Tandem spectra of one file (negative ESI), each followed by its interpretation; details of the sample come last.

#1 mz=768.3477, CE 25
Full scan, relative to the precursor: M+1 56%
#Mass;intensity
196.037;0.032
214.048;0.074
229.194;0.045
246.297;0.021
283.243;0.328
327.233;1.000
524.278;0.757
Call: Not annotated. Retention time: 1.6 min.

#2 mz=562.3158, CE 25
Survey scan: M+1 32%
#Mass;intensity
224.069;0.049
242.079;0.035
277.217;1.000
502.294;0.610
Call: Lipid: LPC 18:3 (C26H48NO7P, [M+HCOO]-). The chain is known only by its carbons and double bonds. Retention time: 1.6 min.
Peak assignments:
- 502.294 C25H45NO7P- loss of C2H4O2
- 277.217 C18H29O2-
- 224.069 C7H15NO5P-

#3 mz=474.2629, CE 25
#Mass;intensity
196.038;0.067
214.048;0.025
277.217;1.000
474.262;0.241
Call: Level 3: LPE 18:3 | C23H42NO7P | [M-H]-. Double-bond position and branching are not determined. Retention time: 1.6 min.
Peak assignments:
- 474.262 C23H41NO7P- (precursor)
- 277.217 C18H29O2-
- 196.038 C5H11NO5P-

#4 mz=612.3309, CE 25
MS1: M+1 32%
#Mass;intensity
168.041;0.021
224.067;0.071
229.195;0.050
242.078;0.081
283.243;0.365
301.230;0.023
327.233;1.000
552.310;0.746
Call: Level 3: LPC 22:6 | C30H50NO7P | [M+HCOO]-. Retention time: 1.6 min.
Peak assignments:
- 552.310 C29H47NO7P- loss of C2H4O2
- 327.233 C22H31O2-
- 283.243 C21H31-

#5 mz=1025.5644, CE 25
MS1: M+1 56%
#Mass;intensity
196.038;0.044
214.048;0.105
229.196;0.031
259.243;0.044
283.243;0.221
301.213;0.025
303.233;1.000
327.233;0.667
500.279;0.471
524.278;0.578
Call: Not annotated. Retention time: 1.6 min.

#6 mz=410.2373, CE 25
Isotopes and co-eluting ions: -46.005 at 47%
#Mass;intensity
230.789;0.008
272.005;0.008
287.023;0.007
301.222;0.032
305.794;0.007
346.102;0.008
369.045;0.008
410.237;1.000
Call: Not annotated. Retention time: 1.6 min.

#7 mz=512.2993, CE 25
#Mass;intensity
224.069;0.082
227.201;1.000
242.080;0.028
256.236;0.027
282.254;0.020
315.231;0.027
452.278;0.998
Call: Fragments are those of a lysophosphatidylcholine. Mass fits LPC 14:0, C22H46NO7P, as [M+HCOO]-. Branching and the place of the chain on the backbone are not determined. Retention time: 1.6 min.
Peak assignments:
- 452.278 C21H43NO7P- loss of C2H4O2
- 227.201 C14H27O2-
- 224.069 C7H15NO5P-

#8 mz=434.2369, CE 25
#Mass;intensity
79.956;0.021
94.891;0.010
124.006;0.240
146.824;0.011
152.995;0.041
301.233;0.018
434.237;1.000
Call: Not annotated. Retention time: 1.6 min.

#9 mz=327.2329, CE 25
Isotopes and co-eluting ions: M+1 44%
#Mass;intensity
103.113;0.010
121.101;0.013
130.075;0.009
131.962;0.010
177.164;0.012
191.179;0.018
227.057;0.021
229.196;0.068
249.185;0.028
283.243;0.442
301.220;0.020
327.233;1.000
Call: Ion formula C22H31O2-; adduct and structure open. Possibly formed in the source. Retention time: 1.6 min.
Peak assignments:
- 327.233 C22H31O2- (precursor)
- 283.243 C21H31- loss of CO2
- 229.196 C17H25- loss of C5H6O2

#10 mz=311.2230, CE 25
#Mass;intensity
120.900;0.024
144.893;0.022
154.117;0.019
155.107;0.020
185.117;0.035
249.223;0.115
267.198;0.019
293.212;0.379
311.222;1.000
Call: C18H31O4-; most likely C18H32O4 as [M-H]-. No structure assigned. Retention time: 1.7 min.
Peak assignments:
- 311.222 C18H31O4- (precursor)
- 293.212 C18H29O3- loss of H2O
- 249.223 C17H29O- loss of CH2O3
- 185.117 C10H17O3-

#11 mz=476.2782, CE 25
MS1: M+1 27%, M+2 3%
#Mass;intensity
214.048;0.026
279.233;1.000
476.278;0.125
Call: C23H43NO7P-; most likely C23H44NO7P as [M-H]-. No structure assigned. Class: Glycerophospholipids. Retention time: 1.7 min.
Peak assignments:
- 476.278 C23H43NO7P- (precursor)
- 279.233 C18H31O2-

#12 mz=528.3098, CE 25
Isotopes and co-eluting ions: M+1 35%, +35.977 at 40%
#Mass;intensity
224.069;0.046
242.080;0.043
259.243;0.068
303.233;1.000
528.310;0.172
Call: Ion formula C27H47NO7P-; adduct and structure open. Retention time: 1.7 min.
Peak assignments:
- 528.310 C27H47NO7P- (precursor)
- 303.233 C20H31O2-
- 259.243 C19H31-
- 242.080 C7H17NO6P-
- 224.069 C7H15NO5P-

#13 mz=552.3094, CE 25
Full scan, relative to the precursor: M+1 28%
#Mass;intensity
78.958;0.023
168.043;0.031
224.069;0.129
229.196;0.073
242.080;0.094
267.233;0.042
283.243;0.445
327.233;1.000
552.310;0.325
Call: Ion formula C29H47NO7P-; adduct and structure open. Class: Glycerophospholipids. Retention time: 1.7 min.
Peak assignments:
- 552.310 C29H47NO7P- (precursor)
- 327.233 C22H31O2-
- 283.243 C21H31-
- 267.233 C17H31O2-
- 242.080 C7H17NO6P-
- 229.196 C17H25-
- 224.069 C7H15NO5P-

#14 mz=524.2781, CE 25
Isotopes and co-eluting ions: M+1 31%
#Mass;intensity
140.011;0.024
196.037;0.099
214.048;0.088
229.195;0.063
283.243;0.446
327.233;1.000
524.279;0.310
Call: Lipid: LPE 22:6 (C27H44NO7P, [M-H]-). Retention time: 1.7 min.
Peak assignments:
- 524.279 C27H43NO7P- (precursor)
- 327.233 C22H31O2-
- 283.243 C21H31-
- 229.195 C17H25-
- 214.048 C5H13NO6P-
- 196.037 C5H11NO5P-

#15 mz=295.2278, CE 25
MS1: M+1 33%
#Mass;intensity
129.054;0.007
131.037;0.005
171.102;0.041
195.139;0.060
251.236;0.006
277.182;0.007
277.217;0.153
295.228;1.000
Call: Ion formula C18H31O3-; adduct and structure open. Class: Fatty Acyls. Retention time: 1.7 min.
Peak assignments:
- 295.228 C18H31O3- (precursor)
- 277.217 C18H29O2- loss of H2O
- 195.139 C12H19O2-
- 171.102 C9H15O3-

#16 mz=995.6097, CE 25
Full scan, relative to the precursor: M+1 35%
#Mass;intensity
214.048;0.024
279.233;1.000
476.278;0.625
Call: No annotation. Retention time: 1.7 min.

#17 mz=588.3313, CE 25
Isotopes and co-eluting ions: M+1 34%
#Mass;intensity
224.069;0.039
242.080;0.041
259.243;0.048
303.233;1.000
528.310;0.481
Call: Level 3: LPC 20:4 | C28H50NO7P | [M+HCOO]-. Retention time: 1.7 min.
Peak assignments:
- 528.310 C27H47NO7P- loss of C2H4O2
- 303.233 C20H31O2-
- 259.243 C19H31-
- 242.080 C7H17NO6P-

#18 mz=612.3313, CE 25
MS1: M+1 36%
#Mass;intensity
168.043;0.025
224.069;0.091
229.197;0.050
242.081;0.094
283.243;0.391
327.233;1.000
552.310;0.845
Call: Lipid: LPC 22:6 (C30H50NO7P, [M+HCOO]-). Double-bond position and branching are not determined. Retention time: 1.7 min.
Peak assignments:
- 552.310 C29H47NO7P- loss of C2H4O2
- 327.233 C22H31O2-
- 283.243 C21H31-
- 229.197 C17H25-
- 224.069 C7H15NO5P-

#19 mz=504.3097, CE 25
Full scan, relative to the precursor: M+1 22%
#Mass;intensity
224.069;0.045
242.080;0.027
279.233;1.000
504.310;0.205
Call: C25H47NO7P-; most likely C25H48NO7P as [M-H]-. No structure assigned. Retention time: 1.7 min.
Peak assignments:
- 504.310 C25H47NO7P- (precursor)
- 279.233 C18H31O2-
- 224.069 C7H15NO5P-
Possible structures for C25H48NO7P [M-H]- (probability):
- 0.13 CCCCCC=CCC=CCCCCCCCC(=O)OCC(O)COP(=O)(O)OCCN(C)C (in silico)
- 0.13 CCCCCC=CCC=CCCCCCCCC(=O)OC(CO)COP(=O)(O)OCCN(C)C
- 0.74 something else

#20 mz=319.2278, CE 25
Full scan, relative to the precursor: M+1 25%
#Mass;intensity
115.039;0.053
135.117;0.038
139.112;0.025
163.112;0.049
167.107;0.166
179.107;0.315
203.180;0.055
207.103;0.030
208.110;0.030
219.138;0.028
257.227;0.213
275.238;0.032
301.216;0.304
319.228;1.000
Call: Tentative: FA 20:4;O (C20H32O3, [M-H]-). Compound class: fatty acid. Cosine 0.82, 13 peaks. Retention time: 1.7 min.
Peak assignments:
- 319.228 C20H31O3- (precursor)
- 301.216 C20H29O2- loss of H2O
- 275.238 C19H31O- loss of CO2
- 257.227 C19H29- loss of CH2O3
- 207.103 C12H15O3-
- 203.180 C15H23-
- 179.107 C11H15O2-
- 163.112 C11H15O-
- 139.112 C9H15O-
- 135.117 C10H15-

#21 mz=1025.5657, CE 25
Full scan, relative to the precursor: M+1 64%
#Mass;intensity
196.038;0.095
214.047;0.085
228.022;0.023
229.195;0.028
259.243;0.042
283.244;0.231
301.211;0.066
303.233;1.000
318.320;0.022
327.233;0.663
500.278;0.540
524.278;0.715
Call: No annotation. Retention time: 1.7 min.

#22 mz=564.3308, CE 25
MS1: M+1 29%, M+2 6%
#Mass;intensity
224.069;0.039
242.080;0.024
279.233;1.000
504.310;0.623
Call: C27H51NO9P-; most likely C26H50NO7P as [M+HCOO]-. No structure assigned. Class: Glycerophospholipids. Retention time: 1.8 min.
Peak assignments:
- 504.310 C25H47NO7P- loss of C2H4O2
- 279.233 C18H31O2-

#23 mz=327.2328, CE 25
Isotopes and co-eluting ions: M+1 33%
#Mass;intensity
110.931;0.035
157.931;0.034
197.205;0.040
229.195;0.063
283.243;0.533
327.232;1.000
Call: Ion formula C22H31O2-; adduct and structure open. Possibly formed in the source. Retention time: 1.8 min.
Peak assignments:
- 327.232 C22H31O2- (precursor)
- 283.243 C21H31- loss of CO2
- 229.195 C17H25- loss of C5H6O2

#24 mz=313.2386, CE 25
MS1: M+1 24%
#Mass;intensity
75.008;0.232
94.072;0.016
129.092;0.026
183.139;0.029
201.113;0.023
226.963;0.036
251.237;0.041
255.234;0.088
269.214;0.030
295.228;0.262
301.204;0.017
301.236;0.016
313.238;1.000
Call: C18H33O4-; most likely C18H34O4 as [M-H]-. No structure assigned. Retention time: 1.8 min.
Peak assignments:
- 313.238 C18H33O4- (precursor)
- 295.228 C18H31O3- loss of H2O
- 255.234 C16H31O2- loss of C2H2O2
- 251.237 C17H31O- loss of CH2O3
- 201.113 C10H17O4-
- 183.139 C11H19O2-
- 129.092 C7H13O2-

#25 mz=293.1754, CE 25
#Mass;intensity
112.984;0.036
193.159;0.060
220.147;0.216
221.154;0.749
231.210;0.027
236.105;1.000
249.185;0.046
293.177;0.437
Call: C17H25O4-; most likely C17H26O4 as [M-H]-. No structure assigned. Retention time: 1.8 min.
Peak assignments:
- 293.177 C17H25O4- (precursor)
- 249.185 C16H25O2- loss of CO2
- 236.105 C13H16O4-•
- 221.154 C14H21O2- loss of C3H4O2
- 220.147 C14H20O2-•
Possible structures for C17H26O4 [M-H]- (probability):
- 0.37 CC(C)(C)C1=CC(O)(CCC(=O)O)C=C(C(C)(C)C)C1=O
- 0.04 CCOC(=O)C1=CC(O)(C(C)(C)C)C(=O)C(C(C)(C)C)=C1
- 0.04 (3,5-ditert-butyl-4-hydroxyphenyl) 3-hydroxypropanoate, CC(C)(C)c1cc(OC(=O)CCO)cc(C(C)(C)C)c1O
- 0.55 something else

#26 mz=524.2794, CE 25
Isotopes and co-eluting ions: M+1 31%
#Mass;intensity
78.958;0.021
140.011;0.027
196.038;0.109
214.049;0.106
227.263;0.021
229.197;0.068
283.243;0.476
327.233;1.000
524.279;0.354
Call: Level 3: LPE 22:6 | C27H44NO7P | [M-H]-. Double-bond position and branching are not determined. May be an in-source fragment of scan 21. Retention time: 1.8 min.
Peak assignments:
- 524.279 C27H43NO7P- (precursor)
- 327.233 C22H31O2-
- 283.243 C21H31-
- 229.197 C17H25-
- 214.049 C5H13NO6P-
- 196.038 C5H11NO5P-

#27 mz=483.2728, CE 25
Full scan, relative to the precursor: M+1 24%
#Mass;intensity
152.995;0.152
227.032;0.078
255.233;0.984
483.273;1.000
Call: Lipid: LPG 16:0 (C22H45O9P, [M-H]-). The spectrum gives chain length, not branching or attachment site. Retention time: 1.8 min.
Peak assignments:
- 483.273 C22H44O9P- (precursor)
- 255.233 C16H31O2-
- 227.032 C6H12O7P-
- 152.995 C3H6O5P-

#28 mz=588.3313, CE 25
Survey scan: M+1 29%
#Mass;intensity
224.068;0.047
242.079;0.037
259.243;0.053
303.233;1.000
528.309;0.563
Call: Lipid: LPC 20:4 (C28H50NO7P, [M+HCOO]-). Retention time: 1.8 min.
Peak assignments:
- 528.309 C27H47NO7P- loss of C2H4O2
- 303.233 C20H31O2-
- 259.243 C19H31-
- 224.068 C7H15NO5P-

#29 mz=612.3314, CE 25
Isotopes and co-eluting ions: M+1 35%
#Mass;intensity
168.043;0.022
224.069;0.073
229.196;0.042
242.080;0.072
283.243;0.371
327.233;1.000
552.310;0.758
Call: Level 3: LPC 22:6 | C30H50NO7P | [M+HCOO]-. Double-bond position and branching are not determined. Retention time: 1.8 min.
Peak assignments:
- 552.310 C29H47NO7P- loss of C2H4O2
- 327.233 C22H31O2-
- 283.243 C21H31-
- 242.080 C7H17NO6P-
- 229.196 C17H25-
- 224.069 C7H15NO5P-

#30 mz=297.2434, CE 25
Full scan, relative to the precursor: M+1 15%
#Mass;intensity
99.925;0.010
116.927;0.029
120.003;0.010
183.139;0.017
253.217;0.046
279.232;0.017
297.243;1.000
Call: Ion formula C18H33O3-; adduct and structure open. Class: Fatty Acyls. Retention time: 1.8 min.
Peak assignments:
- 297.243 C18H33O3- (precursor)
- 279.232 C18H31O2- loss of H2O
- 253.217 C16H29O2- loss of C2H4O
- 183.139 C11H19O2-

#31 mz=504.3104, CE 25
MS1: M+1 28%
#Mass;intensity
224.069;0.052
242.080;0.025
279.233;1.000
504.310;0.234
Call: C25H47NO7P-; most likely C25H48NO7P as [M-H]-. No structure assigned. Class: Glycerophospholipids. Retention time: 1.8 min.
Peak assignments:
- 504.310 C25H47NO7P- (precursor)
- 279.233 C18H31O2-
- 224.069 C7H15NO5P-
Possible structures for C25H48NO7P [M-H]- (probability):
- 0.13 CCCCCC=CCC=CCCCCCCCC(=O)OCC(O)COP(=O)(O)OCCN(C)C (in silico)
- 0.13 CCCCCC=CCC=CCCCCCCCC(=O)OC(CO)COP(=O)(O)OCCN(C)C
- 0.74 something else

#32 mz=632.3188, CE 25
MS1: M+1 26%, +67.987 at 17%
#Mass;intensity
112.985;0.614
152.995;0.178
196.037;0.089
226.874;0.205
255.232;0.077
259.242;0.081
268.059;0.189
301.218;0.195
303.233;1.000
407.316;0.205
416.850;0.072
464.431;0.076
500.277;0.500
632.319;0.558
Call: Ion formula C28H52NNaO11P-; adduct and structure open. Another ion of the same compound would help confirm this. Retention time: 1.8 min.
Peak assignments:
- 632.319 C28H52NNaO11P- (precursor)
- 500.277 C25H43NO7P-
- 407.316 C25H43O4-
- 303.233 C20H31O2-
- 301.218 C20H29O2-
- 255.232 C16H31O2-
- 112.985 C2H2NaO4-

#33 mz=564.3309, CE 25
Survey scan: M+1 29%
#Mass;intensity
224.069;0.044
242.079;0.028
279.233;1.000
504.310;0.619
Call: C27H51NO9P-; most likely C26H50NO7P as [M+HCOO]-. No structure assigned. Class: Glycerophospholipids. Retention time: 1.9 min.
Peak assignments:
- 504.310 C25H47NO7P- loss of C2H4O2
- 279.233 C18H31O2-
- 224.069 C7H15NO5P-

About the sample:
Mass spectrometer: Thermo Q Exactive Plus Orbitrap
Preparation in this study: Liver lipids extracted by MTBE/methanol/water, dried under nitrogen; reversed-phase C18 UPLC; Q Exactive Plus, positive and negative ESI, MS1 200-1800, HCD MS2; LipidSearch identification.
This injection: method: negative mode, reversed phase C18; run type: pooled QC; material: Liver; chromatography: Reversed phase; ACQUITY UPLC CSH C18 (100 x 2.1mm,1.7um)
Study: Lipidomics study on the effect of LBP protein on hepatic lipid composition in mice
